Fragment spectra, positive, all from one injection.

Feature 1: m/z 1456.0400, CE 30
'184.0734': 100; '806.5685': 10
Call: Unassigned. Elutes at 575 s.

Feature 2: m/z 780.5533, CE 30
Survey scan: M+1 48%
'184.0734': 100 [C5H15NO4P+]
Call: Likely formula C44H78NO8P ([M+H]+, ion C44H79NO8P+). Class: Glycerophospholipids. Elutes at 570 s.

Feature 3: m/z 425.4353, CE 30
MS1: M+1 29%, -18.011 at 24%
'57.0698': 36 [C4H9+]; '69.0700': 28 [C5H9+]; '71.0856': 21 [C5H11+]; '81.0698': 35 [C6H9+]; '83.0856': 65 [C6H11+]; '95.0855': 100 [C7H11+];
'97.1010': 67 [C7H13+]; '109.1013': 84 [C8H13+]; '111.1166': 29 [C8H15+]; '123.1060': 20; '123.1171': 43 [C9H15+]; '137.1320': 26 [C10H17+];
'216.7699': 18; '312.9559': 21
Call: Likely formula C28H56O2 ([M+H]+, ion C28H57O2+). Class: Fatty Acyls. Elutes at 568 s.
Structure candidates for C28H56O2 [M+H]+, most likely first: octacos-11-ene-1,28-diol, OCCCCCCCCCCC=CCCCCCCCCCCCCCCCCO 0.05; 16-hydroxy-26-methylheptacosan-2-one, CC(=O)CCCCCCCCCCCCCC(O)CCCCCCCCCC(C)C 0.04; octacos-10-ene-1,12-diol, CCCCCCCCCCCCCCCCC(O)C=CCCCCCCCCCO 0.04; 5-hydroxyoctacosan-9-one, CCCCCCCCCCCCCCCCCCCC(=O)CCCC(O)CCCC 0.03; none of these 0.84

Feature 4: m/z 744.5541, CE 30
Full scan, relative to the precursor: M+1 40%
'184.0732': 100 [C5H15NO4P+]
Call: Likely formula C41H78NO8P ([M+H]+, ion C41H79NO8P+). Elutes at 570 s.

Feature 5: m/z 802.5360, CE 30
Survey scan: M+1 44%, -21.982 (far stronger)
'86.0964': 19 [C5H12N+]; '146.9816': 54 [C2H5NaO4P+]; '184.0726': 8; '313.2744': 8; '597.4875': 10 [C39H65O4+]; '619.4701': 100;
'620.4722': 6; '743.4631': 28 [C41H69NaO8P+]; '802.5356': 15 [C44H78NNaO8P+ (precursor)]
Call: Likely formula C44H78NO8P ([M+Na]+, ion C44H78NNaO8P+). Class: Glycerophospholipids. Elutes at 564 s.

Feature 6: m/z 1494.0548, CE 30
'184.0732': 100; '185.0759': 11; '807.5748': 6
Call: Unassigned. Elutes at 573 s.

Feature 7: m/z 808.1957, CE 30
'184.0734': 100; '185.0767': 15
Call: No annotation. Elutes at 575 s.

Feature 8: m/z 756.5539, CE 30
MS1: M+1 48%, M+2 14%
'184.0735': 100 [C5H15NO4P+]
Call: Likely formula C42H78NO8P ([M+H]+, ion C42H79NO8P+). Class: Glycerophospholipids. Elutes at 573 s.

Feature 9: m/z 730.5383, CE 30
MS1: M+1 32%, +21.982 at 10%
'184.0731': 100 [C5H15NO4P+]
Call: Composition C40H77NO8P+; not identified further. Class: Glycerophospholipids. Elutes at 565 s.

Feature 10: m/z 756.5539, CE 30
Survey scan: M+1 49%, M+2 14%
'184.0733': 100 [C5H15NO4P+]
Call: Likely formula C42H78NO8P ([M+H]+, ion C42H79NO8P+). Elutes at 567 s.

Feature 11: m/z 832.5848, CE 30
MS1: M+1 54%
'184.0734': 100 [C5H15NO4P+]
Call: Likely formula C48H82NO8P ([M+H]+, ion C48H83NO8P+). Elutes at 567 s.

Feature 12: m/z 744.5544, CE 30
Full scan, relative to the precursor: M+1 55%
'184.0731': 100 [C5H15NO4P+]; '185.0757': 24; '186.0765': 8; '227.7678': 4
Call: Composition C41H79NO8P+; not identified further. Elutes at 572 s.

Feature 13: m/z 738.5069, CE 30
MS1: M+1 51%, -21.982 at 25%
'79.0543': 6 [C6H7+]; '81.0700': 11 [C6H9+]; '83.0854': 6 [C6H11+]; '91.0541': 10 [C7H7+]; '93.0700': 9 [C7H9+]; '95.0854': 11 [C7H11+];
'97.1009': 6 [C7H13+]; '105.0704': 6 [C8H9+]; '107.0865': 5; '109.1011': 8 [C8H13+]; '117.0698': 6 [C9H9+]; '119.0858': 13 [C9H11+];
'121.1015': 10 [C9H13+]; '123.1158': 6 [C9H15+]; '161.1329': 11 [C12H17+]; '265.2535': 8; '302.2503': 6; '339.2902': 17;
'362.2722': 5; '413.8699': 5; '597.4876': 100 [C39H65O4+]; '598.4977': 5
Call: Lipid: PE 36:5 (C41H72NO8P, [M+H]+). Elutes at 564 s.

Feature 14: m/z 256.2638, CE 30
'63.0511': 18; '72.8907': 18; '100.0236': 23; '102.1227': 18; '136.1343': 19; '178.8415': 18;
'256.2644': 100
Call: No confident match or formula. Elutes at 575 s.

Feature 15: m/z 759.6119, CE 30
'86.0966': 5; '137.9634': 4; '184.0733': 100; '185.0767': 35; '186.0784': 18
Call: Unknown. Elutes at 571 s.

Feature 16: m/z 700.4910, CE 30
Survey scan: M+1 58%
'79.9992': 13; '85.0700': 15; '91.0411': 13 [C6H5N+•]; '95.0855': 17 [C7H11+]; '304.7854': 13; '327.2907': 15 [C23H37N+•];
'374.1030': 14; '559.4717': 100 [C36H63O4+]; '560.4789': 15 [C32H67NO4P+]
Call: Fragments are those of a phosphatidylethanolamine. Mass fits PE 33:3, C38H70NO8P, as [M+H]+. Elutes at 565 s.

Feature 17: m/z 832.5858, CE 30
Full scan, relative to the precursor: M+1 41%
'184.0732': 100 [C5H15NO4P+]
Call: Likely formula C48H82NO8P ([M+H]+, ion C48H83NO8P+). Class: Glycerophospholipids. Elutes at 573 s.

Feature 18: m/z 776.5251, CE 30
'97.0222': 57; '104.1433': 63; '351.2911': 70 [C25H37N+•]; '386.1257': 73; '476.1774': 61; '569.3304': 78;
'635.5023': 100 [C42H67O4+]
Call: [M+H]+ of PE 39:7, C44H74NO8P (rule-based lipid annotation). Elutes at 570 s.

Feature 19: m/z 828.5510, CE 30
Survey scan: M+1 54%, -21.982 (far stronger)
'146.9817': 54 [C2H5NaO4P+]; '339.2891': 6 [C21H39O3+]; '623.5035': 9 [C41H67O4+]; '645.4852': 100; '646.4889': 10; '769.4774': 28 [C43H71NaO8P+];
'828.5499': 14 [C46H80NNaO8P+ (precursor)]
Call: Likely formula C46H80NO8P ([M+Na]+, ion C46H80NNaO8P+). Class: Glycerophospholipids. Elutes at 568 s.

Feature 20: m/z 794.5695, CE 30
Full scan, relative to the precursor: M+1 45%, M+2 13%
'184.0732': 100 [C5H15NO4P+]
Call: Likely formula C45H80NO8P ([M+H]+, ion C45H81NO8P+). Class: Glycerophospholipids. Elutes at 567 s.

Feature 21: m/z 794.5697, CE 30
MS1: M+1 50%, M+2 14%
'184.0733': 100 [C5H15NO4P+]
Call: Likely formula C45H80NO8P ([M+H]+, ion C45H81NO8P+). Elutes at 573 s.

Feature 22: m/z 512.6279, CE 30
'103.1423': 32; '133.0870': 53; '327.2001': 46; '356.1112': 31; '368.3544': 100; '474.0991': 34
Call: Unassigned. Elutes at 575 s.

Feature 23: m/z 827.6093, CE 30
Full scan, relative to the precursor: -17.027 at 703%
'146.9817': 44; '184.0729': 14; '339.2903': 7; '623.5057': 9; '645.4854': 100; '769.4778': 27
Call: Not annotated. Elutes at 567 s.

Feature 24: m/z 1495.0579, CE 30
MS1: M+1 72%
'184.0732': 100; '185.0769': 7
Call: No annotation. Elutes at 572 s.

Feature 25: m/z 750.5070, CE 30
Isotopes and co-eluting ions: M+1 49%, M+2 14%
'79.0540': 7 [C6H7+]; '81.0699': 10 [C6H9+]; '83.0855': 7 [C6H11+]; '91.0543': 6 [C7H7+]; '93.0699': 9 [C7H9+]; '95.0852': 23 [C7H11+];
'105.0698': 6 [C8H9+]; '107.0855': 7 [C8H11+]; '109.1014': 7 [C8H13+]; '117.0699': 8 [C9H9+]; '119.0857': 9 [C9H11+]; '121.1013': 9 [C9H13+];
'131.0860': 12 [C10H11+]; '133.1015': 5 [C10H13+]; '135.1174': 8 [C10H15+]; '145.0999': 5 [C11H13+]; '159.1168': 6 [C12H15+]; '201.1642': 7 [C15H21+];
'325.2738': 66 [C20H37O3+]; '328.2650': 8; '609.4885': 100 [C36H68NO4P+•]; '610.4939': 10
Call: [M+H]+ of PE 37:6, C42H72NO8P (rule-based lipid annotation). Elutes at 564 s.

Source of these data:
Organism or sample type: Caenorhabditis elegans
MS platform: Thermo Orbitrap ID-X Tribrid
Time: day 1 adult
Medium: NGM plates with OP50, 51 mM NaCl
Method: positive mode lipidomics, C18
Genotype: wild type
Material: whole worms (day 1 adults)
Run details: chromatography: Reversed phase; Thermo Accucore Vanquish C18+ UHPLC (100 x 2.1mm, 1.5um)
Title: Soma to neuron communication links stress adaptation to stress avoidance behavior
